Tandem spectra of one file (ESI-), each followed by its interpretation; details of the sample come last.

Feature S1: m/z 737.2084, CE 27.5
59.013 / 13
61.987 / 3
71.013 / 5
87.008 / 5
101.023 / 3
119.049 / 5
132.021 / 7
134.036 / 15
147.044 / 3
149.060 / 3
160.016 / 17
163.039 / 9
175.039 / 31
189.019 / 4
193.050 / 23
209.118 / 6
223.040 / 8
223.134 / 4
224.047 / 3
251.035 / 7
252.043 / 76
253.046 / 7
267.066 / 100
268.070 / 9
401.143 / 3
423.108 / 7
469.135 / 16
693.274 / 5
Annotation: Likely formula C37H38O16 ([M-H]-, ion C37H37O16-). Estimated probability 0.94.
Peak formulas, by exact mass: 119.049 C8H7O-; 134.036 C8H6O2-•; 163.039 C9H7O3-; 175.039 C10H7O3-; 193.050 C10H9O4-; 209.118 C12H17O3-; 252.043 C15H8O4-•; 267.066 C16H11O4-; 423.108 C23H19O8-; 469.135 C21H25O12-

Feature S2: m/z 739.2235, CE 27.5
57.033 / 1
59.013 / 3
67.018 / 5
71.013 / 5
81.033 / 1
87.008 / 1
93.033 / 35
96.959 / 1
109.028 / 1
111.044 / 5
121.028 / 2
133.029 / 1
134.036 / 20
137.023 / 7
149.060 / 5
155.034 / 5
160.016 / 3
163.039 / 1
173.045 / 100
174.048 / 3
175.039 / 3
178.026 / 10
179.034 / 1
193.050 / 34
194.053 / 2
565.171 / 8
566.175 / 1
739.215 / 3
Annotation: Likely formula C37H40O16 ([M-H]-, ion C37H39O16-). Estimated probability 0.97.
Peak formulas, by exact mass: 134.036 C8H6O2-•; 137.023 C7H5O3-; 149.060 C9H9O2-; 155.034 C7H7O4-; 173.045 C7H9O5-; 178.026 C9H6O4-•; 193.050 C10H9O4-; 565.171 C30H29O11- (C7H10O5 lost)

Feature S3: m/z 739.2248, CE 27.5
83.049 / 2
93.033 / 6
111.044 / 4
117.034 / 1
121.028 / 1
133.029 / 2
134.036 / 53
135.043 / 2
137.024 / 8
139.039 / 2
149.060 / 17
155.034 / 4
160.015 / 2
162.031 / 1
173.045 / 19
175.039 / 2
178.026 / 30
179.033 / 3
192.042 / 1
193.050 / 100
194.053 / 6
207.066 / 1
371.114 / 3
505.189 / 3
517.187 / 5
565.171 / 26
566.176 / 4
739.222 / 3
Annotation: Likely formula C37H40O16 ([M-H]-, ion C37H39O16-). Estimated probability 0.95.
Peak formulas, by exact mass: 134.036 C8H6O2-•; 137.024 C7H5O3-; 149.060 C9H9O2-; 155.034 C7H7O4-; 173.045 C7H9O5-; 178.026 C9H6O4-•; 193.050 C10H9O4-; 517.187 C30H29O8-; 565.171 C30H29O11- (C7H10O5 lost); 739.222 C37H39O16- precursor

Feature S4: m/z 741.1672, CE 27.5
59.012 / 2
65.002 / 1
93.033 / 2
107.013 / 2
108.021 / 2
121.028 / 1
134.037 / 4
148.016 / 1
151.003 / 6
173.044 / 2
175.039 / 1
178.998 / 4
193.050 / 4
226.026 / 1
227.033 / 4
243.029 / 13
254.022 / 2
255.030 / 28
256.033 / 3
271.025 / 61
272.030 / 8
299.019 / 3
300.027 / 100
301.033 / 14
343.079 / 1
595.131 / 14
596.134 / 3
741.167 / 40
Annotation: Likely formula C35H34O18 ([M-H]-, ion C35H33O18-). Estimated probability 0.98.
Peak formulas, by exact mass: 193.050 C10H9O4-; 243.029 C13H7O5-; 300.027 C15H8O7-•; 595.131 C26H27O16- (C9H6O2 lost); 741.167 C35H33O18- precursor

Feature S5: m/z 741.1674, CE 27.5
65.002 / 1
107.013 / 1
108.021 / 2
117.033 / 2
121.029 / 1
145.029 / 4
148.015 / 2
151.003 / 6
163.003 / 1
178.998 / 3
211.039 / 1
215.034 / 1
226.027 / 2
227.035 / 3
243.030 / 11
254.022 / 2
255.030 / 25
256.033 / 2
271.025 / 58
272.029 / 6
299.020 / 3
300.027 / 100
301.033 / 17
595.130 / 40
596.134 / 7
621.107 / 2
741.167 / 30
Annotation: Likely formula C35H34O18 ([M-H]-, ion C35H33O18-). Estimated probability 0.98.
Peak formulas, by exact mass: 243.030 C13H7O5-; 300.027 C15H8O7-•; 595.130 C26H27O16- (C9H6O2 lost); 741.167 C35H33O18- precursor

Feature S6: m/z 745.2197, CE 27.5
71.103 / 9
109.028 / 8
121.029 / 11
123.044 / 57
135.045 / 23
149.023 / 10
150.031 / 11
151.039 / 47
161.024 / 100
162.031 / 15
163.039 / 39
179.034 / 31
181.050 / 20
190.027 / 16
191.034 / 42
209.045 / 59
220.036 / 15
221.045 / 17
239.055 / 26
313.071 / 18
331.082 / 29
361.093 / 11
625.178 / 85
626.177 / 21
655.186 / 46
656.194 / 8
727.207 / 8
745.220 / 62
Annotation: Likely formula C32H42O20 ([M-H]-, ion C32H41O20-). Estimated probability 0.96.
Peak formulas, by exact mass: 121.029 C7H5O2-; 135.045 C8H7O2-; 149.023 C8H5O3-; 150.031 C8H6O3-•; 161.024 C9H5O3-; 163.039 C9H7O3-; 179.034 C9H7O4-; 181.050 C9H9O4-; 190.027 C10H6O4-•; 191.034 C10H7O4-; 209.045 C10H9O5-; 221.045 C11H9O5-; 239.055 C11H11O6-; 313.071 C17H13O6-; 331.082 C17H15O7-; 361.093 C18H17O8-; 625.178 C28H33O16- (C4H8O4 lost); 655.186 C29H35O17- (C3H6O3 lost); 727.207 C32H39O19- (H2O lost); 745.220 C32H41O20- precursor

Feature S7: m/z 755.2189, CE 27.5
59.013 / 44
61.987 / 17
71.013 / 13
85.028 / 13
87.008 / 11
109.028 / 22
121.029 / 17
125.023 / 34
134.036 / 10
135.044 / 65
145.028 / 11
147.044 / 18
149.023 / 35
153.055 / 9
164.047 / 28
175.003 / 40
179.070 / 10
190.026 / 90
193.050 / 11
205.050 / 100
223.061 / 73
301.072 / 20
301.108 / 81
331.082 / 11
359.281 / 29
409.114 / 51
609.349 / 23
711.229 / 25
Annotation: Composition C37H39O17-; not identified further. Estimated probability 0.96.
Peak formulas, by exact mass: 121.029 C7H5O2-; 135.044 C8H7O2-; 147.044 C9H7O2-; 149.023 C8H5O3-; 153.055 C8H9O3-; 164.047 C9H8O3-•; 179.070 C10H11O3-; 190.026 C10H6O4-•; 193.050 C10H9O4-; 205.050 C11H9O4-; 223.061 C11H11O5-; 301.072 C16H13O6-; 301.108 C17H17O5-; 331.082 C17H15O7-; 409.114 C19H21O10-; 711.229 C36H39O15- (CO2 lost)

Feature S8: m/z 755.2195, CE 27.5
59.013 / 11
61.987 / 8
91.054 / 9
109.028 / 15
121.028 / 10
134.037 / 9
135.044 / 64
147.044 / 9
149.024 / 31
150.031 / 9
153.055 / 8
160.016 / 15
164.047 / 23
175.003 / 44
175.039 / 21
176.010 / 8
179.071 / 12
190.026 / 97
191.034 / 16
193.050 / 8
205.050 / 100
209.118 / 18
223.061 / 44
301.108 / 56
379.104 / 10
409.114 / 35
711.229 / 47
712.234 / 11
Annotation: Likely formula C37H40O17 ([M-H]-, ion C37H39O17-). Estimated probability 0.95.
Peak formulas, by exact mass: 121.028 C7H5O2-; 135.044 C8H7O2-; 147.044 C9H7O2-; 149.024 C8H5O3-; 153.055 C8H9O3-; 164.047 C9H8O3-•; 175.039 C10H7O3-; 179.071 C10H11O3-; 190.026 C10H6O4-•; 193.050 C10H9O4-; 205.050 C11H9O4-; 209.118 C12H17O3-; 223.061 C11H11O5-; 301.108 C17H17O5-; 379.104 C18H19O9-; 409.114 C19H21O10-; 711.229 C36H39O15- (CO2 lost)

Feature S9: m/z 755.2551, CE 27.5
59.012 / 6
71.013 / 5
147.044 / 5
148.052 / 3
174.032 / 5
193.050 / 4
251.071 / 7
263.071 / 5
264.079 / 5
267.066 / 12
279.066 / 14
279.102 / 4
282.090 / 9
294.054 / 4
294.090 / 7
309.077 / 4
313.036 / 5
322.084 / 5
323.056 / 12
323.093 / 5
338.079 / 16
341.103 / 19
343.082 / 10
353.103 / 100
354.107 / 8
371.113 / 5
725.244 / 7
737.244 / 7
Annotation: Likely formula C38H44O16 ([M-H]-, ion C38H43O16-). Estimated probability 0.94.
Peak formulas, by exact mass: 251.071 C16H11O3-; 263.071 C17H11O3-; 267.066 C16H11O4-; 279.066 C17H11O4-; 279.102 C18H15O3-; 313.036 C16H9O7-; 323.056 C18H11O6-; 323.093 C19H15O5-; 338.079 C19H14O6-•; 341.103 C19H17O6-; 343.082 C18H15O7-; 353.103 C20H17O6-; 371.113 C20H19O7-; 725.244 C37H41O15- (CH2O lost); 737.244 C38H41O15- (H2O lost)

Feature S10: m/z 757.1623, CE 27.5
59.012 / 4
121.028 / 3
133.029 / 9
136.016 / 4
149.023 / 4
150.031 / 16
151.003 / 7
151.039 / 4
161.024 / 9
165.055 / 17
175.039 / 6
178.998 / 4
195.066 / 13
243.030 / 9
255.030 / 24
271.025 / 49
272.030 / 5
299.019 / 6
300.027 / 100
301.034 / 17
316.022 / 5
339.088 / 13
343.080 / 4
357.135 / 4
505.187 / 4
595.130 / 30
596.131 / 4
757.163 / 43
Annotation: Likely formula C35H34O19 ([M-H]-, ion C35H33O19-). Estimated probability 0.99.
Peak formulas, by exact mass: 133.029 C8H5O2-; 150.031 C8H6O3-•; 161.024 C9H5O3-; 175.039 C10H7O3-; 195.066 C10H11O4-; 243.030 C13H7O5-; 300.027 C15H8O7-•; 339.088 C19H15O6-; 357.135 C20H21O6-; 595.130 C26H27O16- (C9H6O3 lost); 757.163 C35H33O19- precursor
Candidates for C35H34O19 [M-H]-, with the chance of each: O=C(C=Cc1ccc(O)c(O)c1)OCC1OC(Oc2c(-c3ccc(O)c(O)c3)oc3cc(O)cc(O)c3c2=O)C(OC2OCC(O)C(O)C2O)C(O)C1O (in silico) 0.09; O=C(C=Cc1ccc(O)c(O)c1)OC1C(OC2C(Oc3c(-c4ccc(O)c(O)c4)oc4cc(O)cc(O)c4c3=O)OC(CO)C(O)C2O)OCC(O)C1O 0.07; other 0.84

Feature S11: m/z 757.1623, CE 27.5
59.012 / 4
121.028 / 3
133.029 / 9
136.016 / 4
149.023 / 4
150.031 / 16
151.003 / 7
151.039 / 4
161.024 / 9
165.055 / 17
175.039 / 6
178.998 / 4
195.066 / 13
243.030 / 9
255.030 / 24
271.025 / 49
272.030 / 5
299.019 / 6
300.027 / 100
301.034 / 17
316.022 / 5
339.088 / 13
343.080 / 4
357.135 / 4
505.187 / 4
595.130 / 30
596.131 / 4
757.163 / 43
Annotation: Likely formula C35H34O19 ([M-H]-, ion C35H33O19-). Estimated probability 0.99.
Peak formulas, by exact mass: 133.029 C8H5O2-; 150.031 C8H6O3-•; 161.024 C9H5O3-; 175.039 C10H7O3-; 195.066 C10H11O4-; 243.030 C13H7O5-; 300.027 C15H8O7-•; 339.088 C19H15O6-; 357.135 C20H21O6-; 595.130 C26H27O16- (C9H6O3 lost); 757.163 C35H33O19- precursor
Candidates for C35H34O19 [M-H]-, with the chance of each: O=C(C=Cc1ccc(O)c(O)c1)OCC1OC(Oc2c(-c3ccc(O)c(O)c3)oc3cc(O)cc(O)c3c2=O)C(OC2OCC(O)C(O)C2O)C(O)C1O (in silico) 0.09; O=C(C=Cc1ccc(O)c(O)c1)OC1C(OC2C(Oc3c(-c4ccc(O)c(O)c4)oc4cc(O)cc(O)c4c3=O)OC(CO)C(O)C2O)OCC(O)C1O 0.07; other 0.84

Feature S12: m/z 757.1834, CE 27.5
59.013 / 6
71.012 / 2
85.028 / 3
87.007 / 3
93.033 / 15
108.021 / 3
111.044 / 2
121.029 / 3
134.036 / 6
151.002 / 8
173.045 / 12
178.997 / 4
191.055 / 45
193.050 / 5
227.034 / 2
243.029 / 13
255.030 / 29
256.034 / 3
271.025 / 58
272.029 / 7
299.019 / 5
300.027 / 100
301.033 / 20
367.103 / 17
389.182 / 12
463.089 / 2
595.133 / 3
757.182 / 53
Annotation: Likely formula C32H38O21 ([M-H]-, ion C32H37O21-). Estimated probability 0.94.
Peak formulas, by exact mass: 173.045 C7H9O5-; 191.055 C7H11O6-; 193.050 C10H9O4-; 243.029 C13H7O5-; 300.027 C15H8O7-•; 367.103 C17H19O9-; 389.182 C18H29O9-; 757.182 C32H37O21- precursor

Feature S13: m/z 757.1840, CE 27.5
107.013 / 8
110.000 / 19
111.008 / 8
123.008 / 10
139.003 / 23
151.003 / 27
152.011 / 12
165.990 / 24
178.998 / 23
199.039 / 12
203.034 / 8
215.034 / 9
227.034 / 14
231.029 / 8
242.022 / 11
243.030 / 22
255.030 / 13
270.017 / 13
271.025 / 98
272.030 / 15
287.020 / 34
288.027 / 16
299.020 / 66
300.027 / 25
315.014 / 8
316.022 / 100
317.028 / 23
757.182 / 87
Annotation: Likely formula C32H38O21 ([M-H]-, ion C32H37O21-). Estimated probability 0.98.
Peak formulas, by exact mass: 152.011 C7H4O4-•; 199.039 C12H7O3-; 203.034 C11H7O4-; 215.034 C12H7O4-; 227.034 C13H7O4-; 231.029 C12H7O5-; 243.030 C13H7O5-; 288.027 C14H8O7-•; 300.027 C15H8O7-•; 316.022 C15H8O8-•; 757.182 C32H37O21- precursor

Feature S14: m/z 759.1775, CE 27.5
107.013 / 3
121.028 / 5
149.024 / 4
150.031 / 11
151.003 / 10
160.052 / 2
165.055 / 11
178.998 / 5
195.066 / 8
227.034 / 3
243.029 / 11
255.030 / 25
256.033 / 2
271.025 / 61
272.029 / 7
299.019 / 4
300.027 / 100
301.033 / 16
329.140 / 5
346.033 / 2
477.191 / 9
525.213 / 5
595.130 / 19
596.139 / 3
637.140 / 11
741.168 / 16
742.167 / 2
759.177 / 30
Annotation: Likely formula C35H36O19 ([M-H]-, ion C35H35O19-). Estimated probability 0.97.
Peak formulas, by exact mass: 149.024 C8H5O3-; 150.031 C8H6O3-•; 165.055 C9H9O3-; 195.066 C10H11O4-; 243.029 C13H7O5-; 300.027 C15H8O7-•; 329.140 C19H21O5-; 477.191 C28H29O7-; 595.130 C26H27O16- (C9H8O3 lost); 637.140 C28H29O17- (C7H6O2 lost); 741.168 C35H33O18- (H2O lost); 759.177 C35H35O19- precursor

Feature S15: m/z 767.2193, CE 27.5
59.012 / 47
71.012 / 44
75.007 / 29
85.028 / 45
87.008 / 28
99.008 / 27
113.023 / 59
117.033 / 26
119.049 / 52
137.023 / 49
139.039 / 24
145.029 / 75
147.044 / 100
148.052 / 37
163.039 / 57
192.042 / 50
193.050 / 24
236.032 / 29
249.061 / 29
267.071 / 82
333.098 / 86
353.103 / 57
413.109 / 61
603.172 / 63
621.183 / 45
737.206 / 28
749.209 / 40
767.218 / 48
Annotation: Likely formula C38H40O17 ([M-H]-, ion C38H39O17-). Estimated probability 0.97.
Peak formulas, by exact mass: 137.023 C7H5O3-; 145.029 C9H5O2-; 147.044 C9H7O2-; 163.039 C9H7O3-; 192.042 C10H8O4-•; 193.050 C10H9O4-; 236.032 C11H8O6-•; 249.061 C9H13O8-; 267.071 C9H15O9-; 333.098 C17H17O7-; 353.103 C20H17O6-; 413.109 C18H21O11-; 603.172 C29H31O14- (C9H8O3 lost); 621.183 C29H33O15- (C9H6O2 lost); 737.206 C37H37O16- (CH2O lost); 749.209 C38H37O16- (H2O lost); 767.218 C38H39O17- precursor

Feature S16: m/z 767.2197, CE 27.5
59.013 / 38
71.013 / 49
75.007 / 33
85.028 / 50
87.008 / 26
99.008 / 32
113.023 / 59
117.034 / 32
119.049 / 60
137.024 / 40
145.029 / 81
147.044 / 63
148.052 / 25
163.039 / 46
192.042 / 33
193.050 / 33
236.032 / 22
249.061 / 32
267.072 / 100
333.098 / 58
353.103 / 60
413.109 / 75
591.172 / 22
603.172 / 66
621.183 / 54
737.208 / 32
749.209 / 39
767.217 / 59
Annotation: Likely formula C38H40O17 ([M-H]-, ion C38H39O17-). Estimated probability 0.98.
Peak formulas, by exact mass: 113.023 C5H5O3-; 119.049 C8H7O-; 137.024 C7H5O3-; 145.029 C9H5O2-; 147.044 C9H7O2-; 148.052 C9H8O2-•; 163.039 C9H7O3-; 192.042 C10H8O4-•; 193.050 C10H9O4-; 236.032 C11H8O6-•; 249.061 C9H13O8-; 267.072 C9H15O9-; 333.098 C17H17O7-; 353.103 C20H17O6-; 413.109 C18H21O11-; 591.172 C28H31O14- (C10H8O3 lost); 603.172 C29H31O14- (C9H8O3 lost); 621.183 C29H33O15- (C9H6O2 lost); 737.208 C37H37O16- (CH2O lost); 749.209 C38H37O16- (H2O lost); 767.217 C38H39O17- precursor

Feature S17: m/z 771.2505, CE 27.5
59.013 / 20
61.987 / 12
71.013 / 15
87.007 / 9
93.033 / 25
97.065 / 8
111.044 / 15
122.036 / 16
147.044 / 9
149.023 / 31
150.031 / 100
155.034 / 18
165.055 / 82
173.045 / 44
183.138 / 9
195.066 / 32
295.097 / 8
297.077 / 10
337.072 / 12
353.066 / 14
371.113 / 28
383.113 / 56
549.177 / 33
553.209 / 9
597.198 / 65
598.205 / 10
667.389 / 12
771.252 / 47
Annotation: Composition C38H43O17-; not identified further. Estimated probability 0.99.
Peak formulas, by exact mass: 111.044 C6H7O2-; 147.044 C9H7O2-; 149.023 C8H5O3-; 150.031 C8H6O3-•; 155.034 C7H7O4-; 165.055 C9H9O3-; 173.045 C7H9O5-; 183.138 C11H19O2-; 195.066 C10H11O4-; 295.097 C18H15O4-; 297.077 C17H13O5-; 337.072 C19H13O6-; 353.066 C19H13O7-; 371.113 C20H19O7-; 383.113 C21H19O7-; 549.177 C30H29O10-; 553.209 C30H33O10-; 597.198 C31H33O12- (C7H10O5 lost); 771.252 C38H43O17- precursor

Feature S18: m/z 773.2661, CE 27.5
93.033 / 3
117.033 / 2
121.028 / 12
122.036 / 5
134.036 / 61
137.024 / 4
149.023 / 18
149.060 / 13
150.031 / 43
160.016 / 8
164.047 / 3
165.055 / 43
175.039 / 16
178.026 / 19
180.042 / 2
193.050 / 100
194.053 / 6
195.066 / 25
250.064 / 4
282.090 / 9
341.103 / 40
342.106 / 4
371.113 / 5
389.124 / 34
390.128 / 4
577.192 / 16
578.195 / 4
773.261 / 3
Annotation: Likely formula C38H46O17 ([M-H]-, ion C38H45O17-). Estimated probability 0.95.
Peak formulas, by exact mass: 134.036 C8H6O2-•; 137.024 C7H5O3-; 149.023 C8H5O3-; 149.060 C9H9O2-; 150.031 C8H6O3-•; 165.055 C9H9O3-; 175.039 C10H7O3-; 178.026 C9H6O4-•; 193.050 C10H9O4-; 195.066 C10H11O4-; 341.103 C19H17O6-; 371.113 C20H19O7-; 389.124 C20H21O8-; 577.192 C28H33O13- (C10H12O4 lost); 773.261 C38H45O17- precursor

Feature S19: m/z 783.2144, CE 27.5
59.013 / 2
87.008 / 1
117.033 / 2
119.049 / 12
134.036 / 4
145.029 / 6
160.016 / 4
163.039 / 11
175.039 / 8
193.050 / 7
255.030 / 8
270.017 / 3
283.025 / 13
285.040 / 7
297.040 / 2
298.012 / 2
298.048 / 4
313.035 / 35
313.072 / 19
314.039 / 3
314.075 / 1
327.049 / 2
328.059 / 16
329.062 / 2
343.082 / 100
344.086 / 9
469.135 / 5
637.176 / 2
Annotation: Likely formula C38H40O18 ([M-H]-, ion C38H39O18-). Estimated probability 0.93.
Peak formulas, by exact mass: 145.029 C9H5O2-; 163.039 C9H7O3-; 175.039 C10H7O3-; 193.050 C10H9O4-; 285.040 C15H9O6-; 313.035 C16H9O7-; 313.072 C17H13O6-; 328.059 C17H12O7-•; 343.082 C18H15O7-; 469.135 C21H25O12-

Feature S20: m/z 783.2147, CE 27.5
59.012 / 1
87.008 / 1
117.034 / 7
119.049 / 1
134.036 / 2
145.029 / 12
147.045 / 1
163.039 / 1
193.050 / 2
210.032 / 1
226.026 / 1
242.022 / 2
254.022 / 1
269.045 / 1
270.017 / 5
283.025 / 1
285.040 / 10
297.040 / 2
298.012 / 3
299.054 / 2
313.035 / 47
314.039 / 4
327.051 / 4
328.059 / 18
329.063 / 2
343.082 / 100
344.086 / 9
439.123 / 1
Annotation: Likely formula C38H40O18 ([M-H]-, ion C38H39O18-). Estimated probability 0.95.
Peak formulas, by exact mass: 117.034 C8H5O-; 145.029 C9H5O2-; 285.040 C15H9O6-; 313.035 C16H9O7-; 328.059 C17H12O7-•; 343.082 C18H15O7-

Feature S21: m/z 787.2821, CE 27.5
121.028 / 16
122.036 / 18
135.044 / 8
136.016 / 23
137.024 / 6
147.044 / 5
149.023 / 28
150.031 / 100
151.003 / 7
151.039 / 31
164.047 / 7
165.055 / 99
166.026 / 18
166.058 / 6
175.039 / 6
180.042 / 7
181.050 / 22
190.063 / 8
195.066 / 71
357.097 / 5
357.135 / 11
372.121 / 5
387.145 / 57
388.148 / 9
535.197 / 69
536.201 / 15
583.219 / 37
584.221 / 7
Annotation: Likely formula C39H48O17 ([M-H]-, ion C39H47O17-). Likely class: Lignan glycosides. Estimated probability 0.96.
Peak formulas, by exact mass: 122.036 C7H6O2-•; 135.044 C8H7O2-; 136.016 C7H4O3-•; 137.024 C7H5O3-; 147.044 C9H7O2-; 149.023 C8H5O3-; 150.031 C8H6O3-•; 151.039 C8H7O3-; 165.055 C9H9O3-; 166.026 C8H6O4-•; 175.039 C10H7O3-; 181.050 C9H9O4-; 195.066 C10H11O4-; 357.097 C19H17O7-; 357.135 C20H21O6-; 387.145 C21H23O7-; 535.197 C30H31O9-; 583.219 C31H35O11-

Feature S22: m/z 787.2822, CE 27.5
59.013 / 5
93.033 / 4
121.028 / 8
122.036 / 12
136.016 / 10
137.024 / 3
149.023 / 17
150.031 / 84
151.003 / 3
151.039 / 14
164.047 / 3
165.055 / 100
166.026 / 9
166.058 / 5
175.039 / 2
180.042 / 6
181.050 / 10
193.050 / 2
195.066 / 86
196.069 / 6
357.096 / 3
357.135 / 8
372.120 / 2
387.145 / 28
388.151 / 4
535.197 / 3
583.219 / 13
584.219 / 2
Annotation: Likely formula C39H48O17 ([M-H]-, ion C39H47O17-). Likely class: Lignan glycosides. Estimated probability 0.95.
Peak formulas, by exact mass: 121.028 C7H5O2-; 122.036 C7H6O2-•; 136.016 C7H4O3-•; 149.023 C8H5O3-; 150.031 C8H6O3-•; 151.039 C8H7O3-; 165.055 C9H9O3-; 181.050 C9H9O4-; 195.066 C10H11O4-; 357.135 C20H21O6-; 387.145 C21H23O7-; 583.219 C31H35O11-
